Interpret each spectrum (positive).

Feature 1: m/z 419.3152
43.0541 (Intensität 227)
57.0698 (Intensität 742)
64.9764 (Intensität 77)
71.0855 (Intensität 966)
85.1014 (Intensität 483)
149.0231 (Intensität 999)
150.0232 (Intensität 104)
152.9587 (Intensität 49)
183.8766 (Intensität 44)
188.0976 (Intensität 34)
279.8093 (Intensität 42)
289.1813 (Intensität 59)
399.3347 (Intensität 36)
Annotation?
[M+H]+, C26H42O4, CC(CCOC(=O)c1ccccc1C(=O)OCCC(C)CC(C)(C)C)CC(C)(C)C, Bis(3,5,5-trimethylhexyl) phthalate [level 2] Could also be Maxacalcitol (C=C1C(=CC=C2CCCC3(C)C2CCC3C(C)OCCC(C)(C)O)CC(O)CC1O). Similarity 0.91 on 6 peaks.
Fragment ions: 43.0541 C3H7+; 57.0698 C4H9+; 71.0855 C5H11+; 85.1014 C6H13+; 149.0231 C8H5O3+

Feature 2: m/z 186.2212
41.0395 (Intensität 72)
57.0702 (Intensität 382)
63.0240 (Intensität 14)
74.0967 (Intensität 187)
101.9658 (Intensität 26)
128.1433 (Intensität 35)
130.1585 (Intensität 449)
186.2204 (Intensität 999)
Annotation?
Composition C12H28N+; not identified further. Likely class: Organonitrogen compounds.
Fragment ions: 41.0395 C3H5+; 57.0702 C4H9+; 74.0967 C4H12N+; 128.1433 C8H18N+ (C4H10 lost); 130.1585 C8H20N+ (C4H8 lost); 186.2204 C12H28N+ (precursor)

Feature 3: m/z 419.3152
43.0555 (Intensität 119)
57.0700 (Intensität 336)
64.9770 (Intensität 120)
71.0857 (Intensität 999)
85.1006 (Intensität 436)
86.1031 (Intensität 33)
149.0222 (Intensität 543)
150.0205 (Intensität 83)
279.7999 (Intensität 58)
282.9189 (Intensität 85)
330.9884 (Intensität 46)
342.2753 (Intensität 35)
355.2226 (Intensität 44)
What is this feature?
C26H42O4, seen as [M+H]+. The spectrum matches Bis(3,5,5-trimethylhexyl) phthalate, CC(CCOC(=O)c1ccccc1C(=O)OCCC(C)CC(C)(C)C)CC(C)(C)C (MSI level 2). Regioisomers cannot be ruled out by MS2. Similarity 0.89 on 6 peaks.
Fragment ions: 57.0700 C4H9+; 71.0857 C5H11+; 85.1006 C6H13+; 149.0222 C8H5O3+

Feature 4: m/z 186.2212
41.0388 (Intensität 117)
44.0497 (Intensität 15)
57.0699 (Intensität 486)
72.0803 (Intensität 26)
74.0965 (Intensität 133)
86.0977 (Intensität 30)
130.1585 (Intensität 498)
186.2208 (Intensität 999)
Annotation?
Composition C12H28N+; not identified further. Likely class: Organonitrogen compounds.
Fragment ions: 41.0388 C3H5+; 57.0699 C4H9+; 72.0803 C4H10N+; 74.0965 C4H12N+; 130.1585 C8H20N+ (C4H8 lost); 186.2208 C12H28N+ (precursor)

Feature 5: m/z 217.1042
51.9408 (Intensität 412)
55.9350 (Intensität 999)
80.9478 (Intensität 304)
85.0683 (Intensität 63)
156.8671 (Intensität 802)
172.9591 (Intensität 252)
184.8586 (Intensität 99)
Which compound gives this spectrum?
No confident match or formula.

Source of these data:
Organism or sample type: Homo sapiens
MS platform: 6545 Q-TOF LC/MS
Study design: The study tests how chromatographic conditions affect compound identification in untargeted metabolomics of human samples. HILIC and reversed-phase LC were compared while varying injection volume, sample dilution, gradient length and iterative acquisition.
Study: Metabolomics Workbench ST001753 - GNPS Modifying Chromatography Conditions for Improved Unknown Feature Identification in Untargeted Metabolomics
